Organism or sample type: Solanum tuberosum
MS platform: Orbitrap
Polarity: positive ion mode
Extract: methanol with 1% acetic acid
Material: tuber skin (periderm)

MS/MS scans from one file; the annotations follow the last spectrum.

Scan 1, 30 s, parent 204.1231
60.0452 512 (C2H6NO+), 69.0706 108 (C5H9+), 90.0557 187 (C3H8NO2+), 98.0969 162 (C6H12N+), 112.1122 43 (C7H14N+ loss of C2H4O4)
114.0551 61 (C5H8NO2+ loss of C4H10O2), 144.1010 46, 158.1174 1000 (C8H16NO2+ loss of CH2O2), 187.0944 61, 204.1229 64 (C9H18NO4+ (precursor))
Scan 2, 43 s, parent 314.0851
140.0681 304 (C5H11NNaO2+), 209.0267 101 (C4H10NaO8+), 215.0161 540 (C6H8NaO7+ loss of C5H9NO), 265.0865 68, 283.1862 66
314.0848 1000 (C11H17NNaO8+ (precursor))
Scan 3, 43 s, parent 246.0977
55.0551 124 (C4H7+), 72.0816 1000 (C4H10N+), 129.0184 142 (C5H5O4+), 138.0189 104, 156.0292 145 (C6H6NO4+ loss of C4H10O2)
182.0812 218 (C9H12NO3+ loss of CH2O2 + H2O), 192.0655 333 (C10H10NO3+ loss of 3 H2O), 200.0919 104 (C9H14NO4+ loss of CH2O2), 210.0764 282 (C10H12NO4+ loss of 2 H2O), 228.0868 263 (C10H14NO5+ loss of H2O)
Scan 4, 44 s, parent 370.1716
81.0706 566 (C6H9+), 85.0293 149 (C4H5O2+), 97.0287 47 (C5H5O2+), 99.0809 90 (C6H11O+), 109.0653 75 (C7H9O+)
127.0756 721 (C7H11O2+), 137.0600 59 (C8H9O2+), 145.0860 1000 (C7H13O3+), 173.0809 850 (C8H13O4+), 191.0913 455 (C8H15O5+)
Scan 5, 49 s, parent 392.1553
100.1127 203, 149.0237 42 (C8H5O3+), 153.0548 1000 (C8H9O3+), 167.0704 73 (C9H11O3+), 177.0550 138 (C10H9O3+)
195.0654 490 (C10H11O4+), 213.0759 192 (C10H13O5+)
Scan 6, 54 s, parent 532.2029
112.1127 57, 123.0445 156 (C7H7O2+), 124.0474 50, 165.0551 149 (C9H9O3+), 193.0495 1000 (C10H9O4+)
222.1124 735 (C12H16NO3+), 223.1162 464, 293.1862 233, 294.1891 277, 355.1014 186 (C16H19O9+)
Scan 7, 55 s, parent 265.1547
72.0815 58 (C4H10N+ (piece *CCCCN)), 89.1078 54 (C4H13N2+ (piece *NCCCCN)), 120.0810 124, 145.0284 295 (C9H5O2+), 163.0392 69
177.0546 1000 (C10H9O3+ feruloyl acylium), 248.1283 63 (C14H18NO3+ loss of NH3), 265.1549 209 (C14H21N2O3+ (precursor))
Scan 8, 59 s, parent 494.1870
61.0293 83 (C2H5O2+), 69.0343 94 (C4H5O+), 85.0291 1000 (C4H5O2+), 91.0396 84 (C3H7O3+), 97.0289 214 (C5H5O2+)
121.0285 182, 127.0392 305 (C6H7O3+), 145.0497 496 (C6H9O4+), 153.0547 391 (C8H9O3+), 163.0603 130 (C6H11O5+)
Scan 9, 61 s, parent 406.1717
131.0860 51 (C10H11+), 167.0706 1000 (C9H11O3+), 177.0551 92 (C10H9O3+), 209.0811 287 (C11H13O4+), 209.1178 97 (C12H17O3+)
227.0915 483 (C11H15O5+)
Scan 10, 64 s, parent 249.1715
72.0818 95 (C4H10N+), 105.0341 729 (C7H5O+), 129.1028 157 (C6H13N2O+), 134.0602 101 (C8H8NO+), 175.1232 350 (C11H15N2+ loss of C2H6N2O)
176.1073 870 (C11H14NO+ loss of C2H7N3), 193.1337 177 (C11H17N2O+ loss of C2H4N2), 218.1293 126 (C12H16N3O+ loss of CH5N), 232.1452 111 (C13H18N3O+ loss of NH3), 249.1713 1000 (C13H21N4O+ (precursor))
Scan 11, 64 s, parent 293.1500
72.0816 52 (C4H10N+), 114.0919 276 (C6H12NO+), 119.0494 78 (C8H7O+), 131.1183 829 (C6H15N2O+), 135.0444 72 (C8H7O2+)
145.0287 51 (C9H5O2+), 147.0443 1000 (C9H7O2+), 163.0393 835 (C9H7O3+), 275.0916 56, 293.1505 47 (C15H21N2O4+ (precursor))
Scan 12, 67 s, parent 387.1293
85.0655 60 (C5H9O+), 91.0551 65 (C7H7+), 95.0863 318 (C7H11+), 119.0497 199 (C8H7O+), 123.0808 121 (C8H11O+)
147.0443 239 (C9H7O2+), 149.0962 90 (C10H13O+), 175.0393 549 (C10H7O3+), 207.0655 1000 (C11H11O4+), 207.1384 222 (C13H19O2+)

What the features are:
1 (204.1231): Ion formula C9H18NO4+; adduct and structure open. (p = 1.00)
2 (314.0851): Likely formula C11H17NO8 ([M+Na]+, ion C11H17NNaO8+). (p = 0.98).
Ranked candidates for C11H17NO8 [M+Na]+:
  CC(C)C(N)C(=O)OC(CC(=O)O)(CC(=O)O)C(=O)O (23%)
  CC(C)C(NC(=O)C(O)(CC(=O)O)CC(=O)O)C(=O)O (in silico) (6%)
  other (71%)
3 (246.0977): Ion formula C10H16NO6+; adduct and structure open.
4 (370.1716): Likely formula C14H24O10 ([M+NH4]+, ion C14H28NO10+).
5 (392.1553): Ion formula C16H26NO10+; adduct and structure open. Class: Organooxygen compounds.
6 (532.2029): Ion formula C23H34NO13+; adduct and structure open. (p = 0.95)
7 (265.1547): Neutral formula C14H20N2O3 ([M+H]+); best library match Feruloylputrescine, SMILES c1cc(O)c(OC)cc1C=CC(=O)NCCCCN.
8 (494.1870): Level 3: related to the [M+NH4]+ ion of a known compound, C=CCc1ccc(OC2OC(COC3OC(CO)C(O)C(O)C3O)C(O)C(O)C2O)c(O)c1, with +O -CH2 (+1.9793 Da). (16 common, 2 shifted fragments) That gives C20H28O13 ([M+NH4]+). The scaffold is a hypothesis.
9 (406.1717): Likely formula C17H24O10 ([M+NH4]+, ion C17H28NO10+). Class: Organooxygen compounds. (p = 0.99).
Ranked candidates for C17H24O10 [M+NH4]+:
  COc1cc(CCC(=O)O)cc(OC)c1OC1OC(CO)C(O)C(O)C1O (in silico) (16%)
  COc1cc(CCC(=O)OC2OC(CO)C(O)C(O)C2O)cc(OC)c1O (in silico) (3%)
  other (81%)
10 (249.1715): Likely formula C13H20N4O ([M+H]+, ion C13H21N4O+). Class: Benzene and substituted derivatives. (p = 0.94)
11 (293.1500): Likely formula C15H20N2O4 ([M+H]+, ion C15H21N2O4+). Class: Cinnamic acids and derivatives. (p = 0.97).
Ranked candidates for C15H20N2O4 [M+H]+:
  N-(4-acetamidobutyl)-3-(3,4-dihydroxyphenyl)prop-2-enamide, CC(=O)NCCCCNC(=O)C=Cc1ccc(O)c(O)c1 (in silico) (18%)
  other (82%)
12 (387.1293): Likely formula C17H22O10 ([M+H]+, ion C17H23O10+).
Ranked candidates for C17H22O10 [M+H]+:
  COc1cc(C=CC(=O)OCC2OC(O)C(O)C(O)C2O)cc(OC)c1O (5%)
  Sinapoylhexoside, COc1cc(C=CC(=O)OC2OC(CO)C(O)C(O)C2O)cc(OC)c1O (5%)
  COc1cc(C=CC(=O)OCC(O)C(O)C(O)C(O)C=O)cc(OC)c1O (4%)
  other (86%)
